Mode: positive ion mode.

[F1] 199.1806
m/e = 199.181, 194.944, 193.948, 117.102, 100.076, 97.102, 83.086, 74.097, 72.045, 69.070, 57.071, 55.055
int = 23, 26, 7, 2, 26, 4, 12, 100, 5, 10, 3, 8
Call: C11H23N2O+; most likely C11H22N2O as [M+H]+. No structure assigned. Likely class: Organic carbonic acids and derivatives. Confidence 0.94. Observed at 0.4 min.
Peak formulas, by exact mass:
199.181 C11H23N2O+ precursor
100.076 C5H10NO+ (loss of C6H13N)
97.102 C7H13+
83.086 C6H11+
74.097 C4H12N+
72.045 C3H6NO+
69.070 C5H9+
55.055 C4H7+
Structure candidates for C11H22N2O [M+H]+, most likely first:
3-cyclohexyl-1,1-diethylurea, CCN(CC)C(=O)NC1CCCCC1, p=0.20
something else, p=0.80

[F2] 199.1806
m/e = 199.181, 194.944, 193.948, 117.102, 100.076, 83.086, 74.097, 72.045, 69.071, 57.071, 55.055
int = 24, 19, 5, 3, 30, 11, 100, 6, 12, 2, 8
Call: C11H23N2O+; most likely C11H22N2O as [M+H]+. No structure assigned. Likely class: Organic carbonic acids and derivatives. Confidence 0.94. Observed at 0.5 min.
Peak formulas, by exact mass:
199.181 C11H23N2O+ precursor
100.076 C5H10NO+ (loss of C6H13N)
83.086 C6H11+
74.097 C4H12N+
72.045 C3H6NO+
69.071 C5H9+
55.055 C4H7+
Structure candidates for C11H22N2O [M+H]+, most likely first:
3-cyclohexyl-1,1-diethylurea, CCN(CC)C(=O)NC1CCCCC1, p=0.20
something else, p=0.80

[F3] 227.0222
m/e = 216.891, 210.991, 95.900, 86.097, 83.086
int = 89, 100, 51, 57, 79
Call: Unknown. Observed at 0.5 min.

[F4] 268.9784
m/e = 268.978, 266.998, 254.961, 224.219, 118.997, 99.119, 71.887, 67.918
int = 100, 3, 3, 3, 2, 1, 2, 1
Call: Unassigned. Observed at 0.6 min.

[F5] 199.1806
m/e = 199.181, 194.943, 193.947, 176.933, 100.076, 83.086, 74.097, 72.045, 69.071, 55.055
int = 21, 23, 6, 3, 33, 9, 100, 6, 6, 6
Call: C11H23N2O+; most likely C11H22N2O as [M+H]+. No structure assigned. Likely class: Organic carbonic acids and derivatives. Confidence 0.94. Observed at 0.6 min.
Peak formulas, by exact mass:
199.181 C11H23N2O+ precursor
100.076 C5H10NO+ (loss of C6H13N)
83.086 C6H11+
74.097 C4H12N+
72.045 C3H6NO+
69.071 C5H9+
55.055 C4H7+
Structure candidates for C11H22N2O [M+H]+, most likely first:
3-cyclohexyl-1,1-diethylurea, CCN(CC)C(=O)NC1CCCCC1, p=0.20
something else, p=0.80

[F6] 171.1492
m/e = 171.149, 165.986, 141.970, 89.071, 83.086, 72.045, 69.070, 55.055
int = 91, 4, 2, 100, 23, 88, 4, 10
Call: C9H19N2O+; most likely C9H18N2O as [M+H]+. No structure assigned. Confidence 0.90. Observed at 0.7 min.
Peak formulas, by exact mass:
171.149 C9H19N2O+ precursor
89.071 C3H9N2O+ (loss of C6H10)
83.086 C6H11+ (loss of C3H8N2O)
72.045 C3H6NO+ (loss of C6H13N)
55.055 C4H7+
Structure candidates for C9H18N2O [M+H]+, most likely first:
3-Cyclohexyl-1,1-dimethylurea, CN(C)C(=O)NC1CCCCC1, p=0.28
something else, p=0.72

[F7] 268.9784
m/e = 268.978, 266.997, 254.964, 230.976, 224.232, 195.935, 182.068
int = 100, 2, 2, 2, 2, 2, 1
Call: Not annotated. Observed at 0.7 min.

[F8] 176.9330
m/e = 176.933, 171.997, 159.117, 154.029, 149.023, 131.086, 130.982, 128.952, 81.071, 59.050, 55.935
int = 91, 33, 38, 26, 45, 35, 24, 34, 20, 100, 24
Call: Unassigned. Observed at 0.7 min.

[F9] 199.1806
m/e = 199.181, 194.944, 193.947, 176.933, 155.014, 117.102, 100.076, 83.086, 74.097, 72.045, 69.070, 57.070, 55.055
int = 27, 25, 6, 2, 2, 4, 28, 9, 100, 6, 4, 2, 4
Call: C11H23N2O+; most likely C11H22N2O as [M+H]+. No structure assigned. Likely class: Organic carbonic acids and derivatives. Confidence 0.94. Observed at 0.7 min.
Peak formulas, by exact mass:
199.181 C11H23N2O+ precursor
100.076 C5H10NO+ (loss of C6H13N)
83.086 C6H11+
74.097 C4H12N+
72.045 C3H6NO+
69.070 C5H9+
55.055 C4H7+
Structure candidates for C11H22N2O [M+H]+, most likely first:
3-cyclohexyl-1,1-diethylurea, CCN(CC)C(=O)NC1CCCCC1, p=0.20
something else, p=0.80

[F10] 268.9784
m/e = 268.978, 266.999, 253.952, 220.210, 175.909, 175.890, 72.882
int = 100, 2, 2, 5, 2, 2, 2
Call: No confident match or formula. Observed at 0.8 min.

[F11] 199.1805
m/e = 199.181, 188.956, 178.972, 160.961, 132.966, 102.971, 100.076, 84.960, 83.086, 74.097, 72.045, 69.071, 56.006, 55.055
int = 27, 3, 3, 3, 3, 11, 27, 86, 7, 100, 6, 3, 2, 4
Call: C11H23N2O+; most likely C11H22N2O as [M+H]+. No structure assigned. Likely class: Organic carbonic acids and derivatives. Confidence 0.96. Observed at 0.8 min.
Peak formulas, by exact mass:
199.181 C11H23N2O+ precursor
100.076 C5H10NO+ (loss of C6H13N)
83.086 C6H11+
74.097 C4H12N+
72.045 C3H6NO+
Structure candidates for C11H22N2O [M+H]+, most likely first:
3-cyclohexyl-1,1-diethylurea, CCN(CC)C(=O)NC1CCCCC1, p=0.34
something else, p=0.66

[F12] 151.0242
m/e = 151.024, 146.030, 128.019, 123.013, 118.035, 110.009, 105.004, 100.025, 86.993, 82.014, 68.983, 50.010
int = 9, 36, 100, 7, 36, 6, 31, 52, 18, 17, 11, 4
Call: Unknown. Observed at 0.8 min.

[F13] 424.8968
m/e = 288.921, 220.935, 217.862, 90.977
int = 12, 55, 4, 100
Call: Unassigned. Observed at 0.9 min.

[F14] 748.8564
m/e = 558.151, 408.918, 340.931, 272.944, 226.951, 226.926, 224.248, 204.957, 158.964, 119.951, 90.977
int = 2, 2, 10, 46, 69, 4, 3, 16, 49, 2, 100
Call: No confident match or formula. Observed at 0.9 min.

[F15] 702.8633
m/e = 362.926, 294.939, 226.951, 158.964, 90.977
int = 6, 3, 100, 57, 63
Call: Unknown. Observed at 0.9 min.

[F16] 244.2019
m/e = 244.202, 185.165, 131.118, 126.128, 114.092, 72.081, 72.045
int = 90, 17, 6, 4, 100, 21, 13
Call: Ion formula C12H26N3O2+; adduct and structure open. Likely class: Carboxylic acids and derivatives. Confidence 1.00. Observed at 0.9 min.
Peak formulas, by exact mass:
244.202 C12H26N3O2+ precursor
185.165 C10H21N2O+ (loss of C2H5NO)
131.118 C6H15N2O+
126.128 C8H16N+
114.092 C6H12NO+
72.081 C4H10N+
72.045 C3H6NO+

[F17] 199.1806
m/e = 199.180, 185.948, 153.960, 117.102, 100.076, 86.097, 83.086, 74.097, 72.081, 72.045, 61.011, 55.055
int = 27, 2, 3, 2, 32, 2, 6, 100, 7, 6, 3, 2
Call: C11H23N2O+; most likely C11H22N2O as [M+H]+. No structure assigned. Likely class: Organic carbonic acids and derivatives. Confidence 0.95. Observed at 1.0 min.
Peak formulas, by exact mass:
199.180 C11H23N2O+ precursor
100.076 C5H10NO+ (loss of C6H13N)
83.086 C6H11+
74.097 C4H12N+
72.081 C4H10N+
72.045 C3H6NO+
Structure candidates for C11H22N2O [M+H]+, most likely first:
3-cyclohexyl-1,1-diethylurea, CCN(CC)C(=O)NC1CCCCC1, p=0.20
something else, p=0.80

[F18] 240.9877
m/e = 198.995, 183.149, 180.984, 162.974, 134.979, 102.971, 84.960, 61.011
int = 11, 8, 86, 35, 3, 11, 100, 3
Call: Unknown. Observed at 1.0 min.

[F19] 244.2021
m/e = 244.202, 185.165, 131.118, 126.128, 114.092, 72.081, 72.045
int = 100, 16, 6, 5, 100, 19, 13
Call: Ion formula C12H26N3O2+; adduct and structure open. Likely class: Carboxylic acids and derivatives. Confidence 1.00. Observed at 1.0 min.
Peak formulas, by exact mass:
244.202 C12H26N3O2+ precursor
185.165 C10H21N2O+ (loss of C2H5NO)
131.118 C6H15N2O+
126.128 C8H16N+
114.092 C6H12NO+
72.081 C4H10N+
72.045 C3H6NO+

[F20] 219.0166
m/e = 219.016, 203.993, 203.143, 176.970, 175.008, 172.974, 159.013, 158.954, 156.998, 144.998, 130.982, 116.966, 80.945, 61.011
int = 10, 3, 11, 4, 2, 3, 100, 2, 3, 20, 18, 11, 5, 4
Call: No confident match or formula. Observed at 1.0 min.

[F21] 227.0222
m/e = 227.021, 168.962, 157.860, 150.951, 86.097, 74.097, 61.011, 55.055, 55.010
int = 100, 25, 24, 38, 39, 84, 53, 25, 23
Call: Unassigned. Observed at 1.1 min.

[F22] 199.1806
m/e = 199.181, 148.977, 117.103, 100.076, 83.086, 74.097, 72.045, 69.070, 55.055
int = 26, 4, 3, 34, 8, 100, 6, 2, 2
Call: C11H23N2O+; most likely C11H22N2O as [M+H]+. No structure assigned. Likely class: Organic carbonic acids and derivatives. Confidence 0.96. Observed at 1.1 min.
Peak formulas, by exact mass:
199.181 C11H23N2O+ precursor
100.076 C5H10NO+ (loss of C6H13N)
83.086 C6H11+
74.097 C4H12N+
72.045 C3H6NO+
Structure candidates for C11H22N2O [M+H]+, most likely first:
3-cyclohexyl-1,1-diethylurea, CCN(CC)C(=O)NC1CCCCC1, p=0.20
something else, p=0.80

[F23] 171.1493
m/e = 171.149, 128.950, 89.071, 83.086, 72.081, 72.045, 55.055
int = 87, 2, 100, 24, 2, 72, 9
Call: C9H19N2O+; most likely C9H18N2O as [M+H]+. No structure assigned. Confidence 0.90. Observed at 1.1 min.
Peak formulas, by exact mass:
171.149 C9H19N2O+ precursor
89.071 C3H9N2O+ (loss of C6H10)
83.086 C6H11+ (loss of C3H8N2O)
72.045 C3H6NO+ (loss of C6H13N)
55.055 C4H7+
Structure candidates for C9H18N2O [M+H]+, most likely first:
3-Cyclohexyl-1,1-dimethylurea, CN(C)C(=O)NC1CCCCC1, p=0.28
something else, p=0.72

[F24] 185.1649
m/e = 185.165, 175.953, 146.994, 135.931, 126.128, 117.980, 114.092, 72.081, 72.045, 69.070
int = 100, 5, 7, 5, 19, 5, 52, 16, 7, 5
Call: Ion formula C10H21N2O+; adduct and structure open. Confidence 1.00. Observed at 1.1 min.
Peak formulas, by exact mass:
185.165 C10H21N2O+ precursor
126.128 C8H16N+ (loss of C2H5NO)
114.092 C6H12NO+ (loss of C4H9N)
72.081 C4H10N+
72.045 C3H6NO+
69.070 C5H9+

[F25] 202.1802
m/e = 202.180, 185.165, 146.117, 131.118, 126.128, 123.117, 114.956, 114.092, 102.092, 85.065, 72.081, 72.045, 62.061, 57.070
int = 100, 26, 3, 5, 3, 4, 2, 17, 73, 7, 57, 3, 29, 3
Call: Tentative: 4-Hydroxy-1-(2-hydroxyethyl)-2,2,6,6-tetramethylpiperidine (C11H23NO2, [M+H]+), CC1(C)CC(O)CC(C)(C)N1CCO, or a close isomer. Observed at 1.1 min.
Peak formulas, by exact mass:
202.180 C11H24NO2+ precursor
146.117 C7H16NO2+ (loss of C4H8)
123.117 C9H15+ (loss of C2H9NO2)
102.092 C5H12NO+
85.065 C5H9O+
62.061 C2H8NO+
57.070 C4H9+

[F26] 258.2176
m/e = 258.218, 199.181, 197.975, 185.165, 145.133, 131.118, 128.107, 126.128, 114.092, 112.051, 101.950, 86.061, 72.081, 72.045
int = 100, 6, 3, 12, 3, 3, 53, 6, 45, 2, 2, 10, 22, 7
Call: C13H28N3O2+; most likely C13H27N3O2 as [M+H]+. No structure assigned. Likely class: Carboxylic acids and derivatives. Confidence 0.99. Observed at 1.1 min.
Peak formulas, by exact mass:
258.218 C13H28N3O2+ precursor
199.181 C11H23N2O+ (loss of C2H5NO)
185.165 C10H21N2O+ (loss of C3H7NO)
145.133 C7H17N2O+
131.118 C6H15N2O+
128.107 C7H14NO+
126.128 C8H16N+
114.092 C6H12NO+
86.061 C4H8NO+
72.081 C4H10N+
72.045 C3H6NO+
Structure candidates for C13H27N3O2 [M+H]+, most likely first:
CCC(=O)NCCCCNCCCCNC(C)=O (in silico), p=0.17
something else, p=0.83

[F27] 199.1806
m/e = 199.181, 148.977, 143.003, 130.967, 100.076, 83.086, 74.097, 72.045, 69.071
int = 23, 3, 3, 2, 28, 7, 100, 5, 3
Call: C11H23N2O+; most likely C11H22N2O as [M+H]+. No structure assigned. Likely class: Organic carbonic acids and derivatives. Confidence 0.96. Observed at 1.2 min.
Peak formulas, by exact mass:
199.181 C11H23N2O+ precursor
100.076 C5H10NO+ (loss of C6H13N)
83.086 C6H11+
74.097 C4H12N+
72.045 C3H6NO+
Structure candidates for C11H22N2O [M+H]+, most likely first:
3-cyclohexyl-1,1-diethylurea, CCN(CC)C(=O)NC1CCCCC1, p=0.20
something else, p=0.80

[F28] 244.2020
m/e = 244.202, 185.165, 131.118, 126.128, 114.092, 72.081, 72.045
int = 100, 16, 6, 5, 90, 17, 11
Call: Ion formula C12H26N3O2+; adduct and structure open. Likely class: Carboxylic acids and derivatives. Confidence 1.00. Observed at 1.2 min.
Peak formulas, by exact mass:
244.202 C12H26N3O2+ precursor
185.165 C10H21N2O+ (loss of C2H5NO)
131.118 C6H15N2O+
126.128 C8H16N+
114.092 C6H12NO+
72.081 C4H10N+
72.045 C3H6NO+

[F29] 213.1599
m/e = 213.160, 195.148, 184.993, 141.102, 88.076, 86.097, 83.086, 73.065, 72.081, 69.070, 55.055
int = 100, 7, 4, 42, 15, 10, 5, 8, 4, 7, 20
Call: Ion formula C11H21N2O2+; adduct and structure open. Confidence 0.98. Observed at 1.3 min.
Peak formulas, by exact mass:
213.160 C11H21N2O2+ precursor
141.102 C7H13N2O+ (loss of C4H8O)
88.076 C4H10NO+
86.097 C5H12N+
83.086 C6H11+
73.065 C4H9O+
72.081 C4H10N+
69.070 C5H9+
55.055 C4H7+

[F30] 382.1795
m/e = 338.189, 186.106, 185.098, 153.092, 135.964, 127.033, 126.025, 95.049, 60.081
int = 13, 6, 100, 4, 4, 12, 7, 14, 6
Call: No confident match or formula. Observed at 1.3 min.

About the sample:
Species: Synechococcus sp. PCC 7502
Instrument: Q Exactive HF
Setting: shaking flask culture
Material: culture supernatant
Extract: solid phase extraction
Data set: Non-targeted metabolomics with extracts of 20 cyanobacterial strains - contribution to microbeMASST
